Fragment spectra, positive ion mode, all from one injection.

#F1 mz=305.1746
strong (>30%): 157.101 185.096 [C13H13O+] 199.112 [C14H15O+] 227.107 [C15H15O2+ (C3H10O2 lost)] 245.117 245.154 [C16H21O2+ (C2H4O2 lost)] 259.169 [C17H23O2+ (CH2O2 lost)] 287.165 [C18H23O3+ (H2O lost)] 305.175 [C18H25O4+ (precursor)]
medium (5-30%): 171.117 [C13H15+] 217.122 [C14H17O2+ (C4H8O2 lost)] 241.159 [C17H21O+ (CH2O2 + H2O lost)] 259.133 287.129
What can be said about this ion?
Composition C18H25O4+; not identified further. (p = 1.00). It comes off at 483 s.

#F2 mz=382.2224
strong (>30%): 287.128 [C17H19O4+ (C3H13NO2 lost)] 287.165 [C18H23O3+ (C2H9NO3 lost)] 301.180 [C19H25O3+ (CH7NO3 lost)] 305.138 319.191 [C19H27O4+ (CH5NO2 lost)] 329.175 [C20H25O4+ (2 H2O + NH3 lost)] 347.148 347.186 [C20H27O5+ (H2O + NH3 lost)] 365.158 365.197 [C20H29O6+ (NH3 lost)]
medium (5-30%): 273.183 319.154 [C18H23O5+ (C2H9NO lost)] 333.133 364.249
Identity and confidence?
Ion C20H32NO6+, likely [M+NH4]+ of C20H28O6; structure open. (p = 0.96). It comes off at 484 s.

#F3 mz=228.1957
strong (>30%): 81.070 [C6H9+] 95.086 [C7H11+] 109.102 [C8H13+] 175.148 [C13H19+ (2 H2O + NH3 lost)]
medium (5-30%): 83.086 [C6H11+] 93.070 [C7H9+] 97.065 [C6H9O+] 97.102 [C7H13+] 105.070 [C8H9+] 119.086 [C9H11+] 133.101 [C10H13+ (C3H13NO2 lost)] 147.117 [C11H15+ (C2H11NO2 lost)] 151.148 [C11H19+ (C2H7NO2 lost)] 193.159 [C13H21O+ (H2O + NH3 lost)]
Best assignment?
Composition C13H26NO2+; not identified further. (p = 1.00). It comes off at 488 s.

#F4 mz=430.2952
strong (>30%): 96.081 [C6H10N+] 112.076 [C6H10NO+] 430.296 [C26H40NO4+ (precursor)]
medium (5-30%): 81.034 [C5H5O+] 93.070 [C7H9+] 95.050 [C6H7O+] 95.086 [C7H11+] 107.086 [C8H11+] 109.065 [C7H9O+] 109.101 [C8H13+] 119.086 [C9H11+] 121.065 [C8H9O+] 121.101 [C9H13+] 124.076 [C7H10NO+]
Which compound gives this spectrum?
Composition C26H40NO4+; not identified further. (p = 1.00). It comes off at 490 s.

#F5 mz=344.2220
strong (>30%): 185.096 [C13H13O+] 344.222 [C21H30NO3+ (precursor)]
medium (5-30%): 95.086 [C7H11+] 98.061 [C5H8NO+] 123.081 [C8H11O+] 157.101 159.117 [C12H15+] 202.123 [C13H16NO+] 207.101 231.137 273.165 [C21H21+ (H9NO3 lost)] 291.172 295.154 326.213 [C21H28NO2+ (H2O lost)]
Best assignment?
Composition C21H30NO3+; not identified further. (p = 1.00). It comes off at 491 s.

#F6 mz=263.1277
strong (>30%): 203.107 [C13H15O2+ (C2H4O2 lost)]
medium (5-30%): 161.096 [C11H13O+] 189.091 [C12H13O2+ (C3H6O2 lost)] 245.153 263.128 [C15H19O4+ (precursor)]
weak (<5%): 147.081 157.101 159.117 175.112 199.112 203.144 217.122 [C14H17O2+ (CH2O2 lost)] 217.158 245.117
Which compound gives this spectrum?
Composition C15H19O4+; not identified further. (p = 1.00). It comes off at 492 s.

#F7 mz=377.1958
strong (>30%): 157.102 211.112 [C15H15O+] 211.147 229.123 [C15H17O2+] 271.133 [C17H19O3+] 271.168 281.154 [C19H21O2+ (C2H8O4 lost)] 299.165 [C19H23O3+ (C2H6O3 lost)] 313.180 [C20H25O3+ (CH2O2 + H2O lost)] 317.138 327.159 [C20H23O4+ (CH6O2 lost)] 345.170 [C20H25O5+ (CH4O lost)] 359.185 [C21H27O5+ (H2O lost)] 377.197 [C21H29O6+ (precursor)]
Annotation?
Ion C21H29O6+, likely [M+H]+ of C21H28O6; structure open. (p = 0.86). It comes off at 494 s.

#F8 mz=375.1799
strong (>30%): 269.154 [C18H21O2+] 297.148 315.160 [C19H23O4+ (C2H4O2 lost)] 329.175 343.146 357.170 [C21H25O5+ (H2O lost)] 375.180 [C21H27O6+ (precursor)]
medium (5-30%): 119.086 [C9H11+] 183.117 [C14H15+] 209.132 [C16H17+] 237.130 241.123 [C16H17O2+] 255.139 [C17H19O2+] 311.165 [C20H23O3+ (CH2O2 + H2O lost)]
Annotation?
Composition C21H27O6+; not identified further. (p = 1.00). It comes off at 495 s.

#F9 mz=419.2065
strong (>30%): 105.070 [C8H9+] 107.086 [C8H11+] 119.086 [C9H11+] 121.102 [C9H13+] 133.101 [C10H13+] 157.102 159.117 [C12H15+] 161.096 [C11H13O+] 253.124 [C17H17O2+] 281.154 [C19H21O2+] 295.170 [C20H23O2+] 323.165 [C21H23O3+ (C2H8O4 lost)] 341.176 [C21H25O4+ (C2H6O3 lost)] 401.196 [C23H29O6+ (H2O lost)]
Best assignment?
Ion C23H31O7+, likely [M+H]+ of C23H30O7; structure open. (p = 0.71). It comes off at 496 s.
Chance of each structure for C23H30O7 [M+H]+: C=C1CC23CC1(C(=O)OC)CCC2C12OC1CCC(C)(C(=O)OC)C2C3C(=O)OC (0.06) | COC1=C(C)C2CC(=O)OC3CC4C(C)CC(=O)C(OC(C)=O)C4(C)C(C1=O)C32C (0.03) | Picrasin B acetate, COC1=C(C)C2CC(=O)OC3CC4C(C)CC(OC(C)=O)C(=O)C4(C)C(C1=O)C32C (0.03) | none of these (0.88)

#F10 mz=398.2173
strong (>30%): 285.149 [C18H21O3+] 299.165 [C19H23O3+ (CH9NO4 lost)] 303.159 [C18H23O4+ (C2H9NO3 lost)] 321.133 321.170 [C18H25O5+ (C2H7NO2 lost)] 331.154 [C19H23O5+ (CH9NO2 lost)] 335.186 [C19H27O5+ (CH5NO2 lost)] 345.171 [C20H25O5+ (2 H2O + NH3 lost)] 349.128 349.165 [C19H25O6+ (CH7NO lost)] 363.141 363.181 [C20H27O6+ (H2O + NH3 lost)] 381.149 381.193 [C20H29O7+ (NH3 lost)]
Annotation?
Ion C20H32NO7+, likely [M+NH4]+ of C20H28O7; structure open. (p = 0.98). It comes off at 499 s.

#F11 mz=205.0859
strong (>30%): 205.086 [C12H13O3+ (precursor)]
medium (5-30%): 163.075 [C10H11O2+ (C2H2O lost)] 177.091
weak (<5%): 95.050 [C6H7O+] 117.070 [C9H9+ (C3H4O3 lost)] 123.044 [C7H7O2+ (C5H6O lost)] 131.086 [C10H11+ (C2H2O3 lost)] 135.080 [C9H11O+ (C3H2O2 lost)] 145.065 [C10H9O+ (C2H4O2 lost)] 145.101 159.081 [C11H11O+ (CH2O2 lost)] 159.117 162.067 [C10H10O2+•] 187.112
Annotation?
Composition C12H13O3+; not identified further. (p = 1.00). It comes off at 499 s.

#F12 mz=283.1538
strong (>30%): 121.101 [C9H13+] 133.101 [C10H13+] 173.133 [C13H17+] 219.138 [C14H19O2+ (CH2O2 + H2O lost)] 237.147
medium (5-30%): 105.070 [C8H9+] 119.086 [C9H11+] 159.117 [C12H15+] 175.148 [C13H19+] 177.127 [C12H17O+] 201.128 [C14H17O+ (CH6O4 lost)] 247.132 265.142 283.155 [C15H23O5+ (precursor)]
Best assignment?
Ion C15H23O5+, likely [M+H]+ of C15H22O5; structure open. (p = 0.93). It comes off at 502 s.

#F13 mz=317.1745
strong (>30%): 239.143 [C17H19O+ (C2H6O3 lost)] 257.153 271.170 [C18H23O2+ (CH2O2 lost)] 285.149 [C18H21O3+ (CH4O lost)] 299.165 [C19H23O3+ (H2O lost)] 317.175 [C19H25O4+ (precursor)]
medium (5-30%): 119.086 [C9H11+] 157.101 171.117 [C13H15+] 197.096 [C14H13O+] 197.132 [C15H17+] 211.148 [C16H19+] 229.123 [C15H17O2+ (C4H8O2 lost)] 257.115
Best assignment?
Composition C19H25O4+; not identified further. (p = 1.00). It comes off at 511 s.

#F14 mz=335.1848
strong (>30%): 133.101 [C10H13+] 145.101 [C11H13+] 159.117 [C12H15+] 171.117 [C13H15+] 215.107 [C14H15O2+] 229.122 [C15H17O2+] 243.138 [C16H19O2+ (C3H8O3 lost)] 257.118 [C16H17O3+ (C3H10O2 lost)] 257.153 271.170 [C18H23O2+ (CH2O2 + H2O lost)] 275.128 [C16H19O4+ (C3H8O lost)] 289.180 [C18H25O3+ (CH2O2 lost)] 317.175 [C19H25O4+ (H2O lost)] 335.186 [C19H27O5+ (precursor)]
What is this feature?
Composition C19H27O5+; not identified further. (p = 1.00). It comes off at 512 s.

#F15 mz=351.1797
strong (>30%): 157.101 159.117 [C12H15+] 185.133 [C14H17+] 199.112 [C14H15O+] 213.127 [C15H17O+] 227.143 231.137 245.153 259.133 [C16H19O3+ (C3H8O3 lost)] 273.149 [C17H21O3+ (C2H6O3 lost)] 291.159 [C17H23O4+ (C2H4O2 lost)] 319.154 [C18H23O5+ (CH4O lost)] 333.170 [C19H25O5+ (H2O lost)] 351.180 [C19H27O6+ (precursor)]
Best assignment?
Ion C19H27O6+, likely [M+H]+ of C19H26O6; structure open. (p = 0.86). It comes off at 513 s.

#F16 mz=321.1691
strong (>30%): 107.086 [C8H11+] 145.101 [C11H13+] 157.101 173.133 [C13H17+] 187.112 [C13H15O+] 201.128 [C14H17O+] 215.106 229.122 [C15H17O2+ (C3H8O3 lost)] 243.138 [C16H19O2+ (C2H6O3 lost)] 257.154 [C17H21O2+ (CH2O2 + H2O lost)] 261.149 [C16H21O3+ (C2H4O2 lost)] 275.164 [C17H23O3+ (CH2O2 lost)] 303.160 [C18H23O4+ (H2O lost)] 321.170 [C18H25O5+ (precursor)]
What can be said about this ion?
Ion C18H25O5+, likely [M+H]+ of C18H24O5; structure open. (p = 0.87). It comes off at 513 s.

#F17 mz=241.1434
strong (>30%): 139.075 [C8H11O2+] 185.081 [C9H13O4+ (C4H8 lost)] 241.144 [C13H21O4+ (precursor)]
medium (5-30%): 95.086 [C7H11+] 97.065 [C6H9O+] 121.101 [C9H13+] 155.071 [C8H11O3+ (C5H10O lost)] 159.117 [C12H15+ (CH6O4 lost)] 163.112 [C11H15O+ (C2H6O3 lost)] 171.065 [C8H11O4+ (C5H10 lost)] 181.122 [C11H17O2+ (C2H4O2 lost)] 183.102 [C10H15O3+ (C3H6O lost)] 205.122 [C13H17O2+ (2 H2O lost)] 223.132
Which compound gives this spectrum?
Ion C13H21O4+, likely [M+H]+ of C13H20O4; structure open. (p = 0.90). It comes off at 517 s.

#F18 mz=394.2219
strong (>30%): 299.164 313.180 [C20H25O3+ (CH7NO3 lost)] 327.159 [C20H23O4+ (CH9NO2 lost)] 331.153 331.191 [C20H27O4+ (CH5NO2 lost)] 341.175 [C21H25O4+ (2 H2O + NH3 lost)] 345.170 [C20H25O5+ (CH7NO lost)] 359.185 [C21H27O5+ (H2O + NH3 lost)] 377.157 377.196 [C21H29O6+ (NH3 lost)]
medium (5-30%): 243.138 [C16H19O2+] 281.154 [C19H21O2+] 317.174 359.146
What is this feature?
Ion C21H32NO6+, likely [M+NH4]+ of C21H28O6; structure open. (p = 0.97). It comes off at 518 s.

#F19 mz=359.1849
strong (>30%): 299.164 [C19H23O3+ (C2H4O2 lost)] 359.185 [C21H27O5+ (precursor)]
medium (5-30%): 133.101 [C10H13+] 157.101 171.117 [C13H15+] 185.096 [C13H13O+] 239.106 253.160 [C18H21O+] 281.117 [C18H17O3+ (C3H10O2 lost)] 281.153 295.169 [C20H23O2+ (CH2O2 + H2O lost)] 299.128 [C18H19O4+ (C3H8O lost)] 313.180 [C20H25O3+ (CH2O2 lost)] 341.175
Best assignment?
Composition C21H27O5+; not identified further. (p = 1.00). It comes off at 524 s.

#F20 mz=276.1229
strong (>30%): 216.102 [C13H14NO2+ (C2H4O2 lost)] 276.123 [C15H18NO4+ (precursor)]
medium (5-30%): 188.107 [C12H14NO+ (C3H4O3 lost)] 244.097 [C14H14NO3+ (CH4O lost)]
weak (<5%): 160.074 173.084 202.086 217.109 230.126 230.161 244.135 258.114 258.156 261.100
Identity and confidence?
Composition C15H18NO4+; not identified further. (p = 1.00). It comes off at 527 s.

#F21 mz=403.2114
strong (>30%): 105.070 [C8H9+] 119.086 [C9H11+] 135.081 [C9H11O+] 145.102 [C11H13+] 157.102 183.117 [C14H15+] 209.132 [C16H17+] 283.133 [C18H19O3+] 311.165 [C20H23O3+ (C3H8O3 lost)] 325.180 [C21H25O3+ (C2H6O3 lost)] 339.196 [C22H27O3+ (CH2O2 + H2O lost)] 357.205 385.201 [C23H29O5+ (H2O lost)] 403.212 [C23H31O6+ (precursor)]
Annotation?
Composition C23H31O6+; not identified further. (p = 1.00). It comes off at 529 s.

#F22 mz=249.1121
strong (>30%): 249.112 [C14H17O4+ (precursor)]
medium (5-30%): 95.050 [C6H7O+] 119.086 [C9H11+] 123.044 [C7H7O2+] 133.101 [C10H13+] 147.080 [C10H11O+] 161.096 [C11H13O+ (C3H4O3 lost)] 175.075 [C11H11O2+ (C3H6O2 lost)] 189.091 [C12H13O2+ (C2H4O2 lost)] 189.127 217.086 [C13H13O3+ (CH4O lost)] 218.094 [C13H14O3+•] 219.065 [C12H11O4+ (C2H6 lost)] 231.138
What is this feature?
Composition C14H17O4+; not identified further. (p = 0.99). It comes off at 531 s.

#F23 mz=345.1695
strong (>30%): 225.128 [C16H17O+] 239.144 [C17H19O+] 285.149 [C18H21O3+ (C2H4O2 lost)] 327.159 [C20H23O4+ (H2O lost)] 345.169 [C20H25O5+ (precursor)]
medium (5-30%): 119.086 [C9H11+] 145.101 [C11H13+] 197.133 [C15H17+] 211.112 [C15H15O+] 253.124 [C17H17O2+ (C3H8O3 lost)] 267.138 [C18H19O2+ (C2H6O3 lost)] 281.153 299.164 313.144 [C19H21O4+ (CH4O lost)]
Best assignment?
Composition C20H25O5+; not identified further. (p = 0.99). It comes off at 533 s.

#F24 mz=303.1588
strong (>30%): 171.117 [C13H15+] 197.132 [C15H17+] 243.138 257.153 285.149 [C18H21O3+ (H2O lost)] 285.185 303.159 [C18H23O4+ (precursor)]
medium (5-30%): 119.086 [C9H11+] 157.101 183.117 [C14H15+] 201.127 215.143 [C15H19O+ (C3H4O3 lost)] 225.127 [C16H17O+ (C2H6O3 lost)] 229.123 [C15H17O2+ (C3H6O2 lost)]
What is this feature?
Composition C18H23O4+; not identified further. (p = 1.00). It comes off at 533 s.

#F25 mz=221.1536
strong (>30%): 121.101 [C9H13+] 123.081 [C8H11O+ (C6H10O lost)] 147.117 [C11H15+ (C3H6O2 lost)] 163.112 [C11H15O+ (C3H6O lost)] 165.091 [C10H13O2+ (C4H8 lost)] 189.127 [C13H17O+ (CH4O lost)] 221.153 [C14H21O2+ (precursor)]
medium (5-30%): 105.070 [C8H9+] 119.086 [C9H11+] 131.086 [C10H11+ (C4H10O2 lost)] 133.101 [C10H13+ (C4H8O2 lost)] 145.101 [C11H13+ (C3H8O2 lost)] 161.096 [C11H13O+ (C3H8O lost)] 161.132 [C12H17+ (C2H4O2 lost)]
What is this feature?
Composition C14H21O2+; not identified further. (p = 1.00). It comes off at 535 s.

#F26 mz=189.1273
strong (>30%): 189.127 [C13H17O+ (precursor)]
medium (5-30%): 119.086 [C9H11+ (C4H6O lost)] 147.081 [C10H11O+ (C3H6 lost)] 161.096 [C11H13O+ (C2H4 lost)] 174.104 [C12H14O+•]
weak (<5%): 105.070 [C8H9+ (C5H8O lost)] 133.101 [C10H13+ (C3H4O lost)] 143.085 [C11H11+ (C2H6O lost)] 145.101 [C11H13+ (C2H4O lost)] 147.117 [C11H15+ (C2H2O lost)] 159.080 [C11H11O+ (C2H6 lost)] 160.088 [C11H12O+•] 161.133 [C12H17+ (CO lost)] 171.117 [C13H15+ (H2O lost)]
Annotation?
Composition C13H17O+; not identified further. (p = 1.00). It comes off at 539 s.

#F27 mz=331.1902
strong (>30%): 285.185 [C19H25O2+ (CH2O2 lost)] 313.180 [C20H25O3+ (H2O lost)] 331.190 [C20H27O4+ (precursor)]
medium (5-30%): 157.101 171.117 [C13H15+] 183.117 [C14H15+] 211.112 [C15H15O+] 225.128 [C16H17O+] 229.122 257.153 271.136 271.168 285.149 [C18H21O3+ (C2H6O lost)] 313.144
What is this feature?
Composition C20H27O4+; not identified further. (p = 0.99). It comes off at 541 s.

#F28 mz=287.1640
strong (>30%): 241.159 [C17H21O+ (CH2O2 lost)] 269.154 [C18H21O2+ (H2O lost)] 287.164 [C18H23O3+ (precursor)]
medium (5-30%): 157.101 171.081 [C12H11O+] 171.117 [C13H15+] 175.112 [C12H15O+] 183.117 [C14H15+] 185.096 [C13H13O+] 185.133 [C14H17+] 199.112 [C14H15O+ (C4H8O2 lost)] 199.148 [C15H19+ (C3H4O3 lost)] 227.107 [C15H15O2+ (C3H8O lost)] 227.143 [C16H19O+ (C2H4O2 lost)]
Annotation?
Composition C18H23O3+; not identified further. (p = 1.00). It comes off at 543 s.

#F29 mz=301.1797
strong (>30%): 241.123 [C16H17O2+ (C3H8O lost)] 255.139 [C17H19O2+ (C2H6O lost)] 255.174 283.134 283.170 [C19H23O2+ (H2O lost)] 301.180 [C19H25O3+ (precursor)]
medium (5-30%): 157.101 171.117 [C13H15+] 185.096 [C13H13O+] 195.117 [C15H15+] 199.112 [C14H15O+] 213.127 [C15H17O+ (C4H8O2 lost)] 227.107 [C15H15O2+ (C4H10O lost)] 240.232
What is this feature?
Composition C19H25O3+; not identified further. (p = 1.00). It comes off at 544 s.

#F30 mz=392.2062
strong (>30%): 149.023 [C8H5O3+] 150.027 297.148 315.160 [C19H23O4+ (C2H7NO2 lost)] 329.175 [C20H25O4+ (CH5NO2 lost)] 343.154 [C20H23O5+ (CH7NO lost)] 357.170 [C21H25O5+ (H2O + NH3 lost)] 357.207 375.179
medium (5-30%): 255.138 [C17H19O2+] 269.154 [C18H21O2+] 283.134 [C18H19O3+] 325.143 [C20H21O4+ (CH9NO2 lost)] 375.223
Best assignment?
Ion C21H30NO6+, likely [M+NH4]+ of C21H26O6; structure open. (p = 0.94). It comes off at 546 s.

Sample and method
Source given for the study: environmental samples
Acquired on: Q Exactive
Preparation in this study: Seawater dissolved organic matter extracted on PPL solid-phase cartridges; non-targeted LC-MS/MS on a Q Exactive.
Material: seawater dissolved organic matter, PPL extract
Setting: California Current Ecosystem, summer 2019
Extract: PPL solid-phase extraction
Title: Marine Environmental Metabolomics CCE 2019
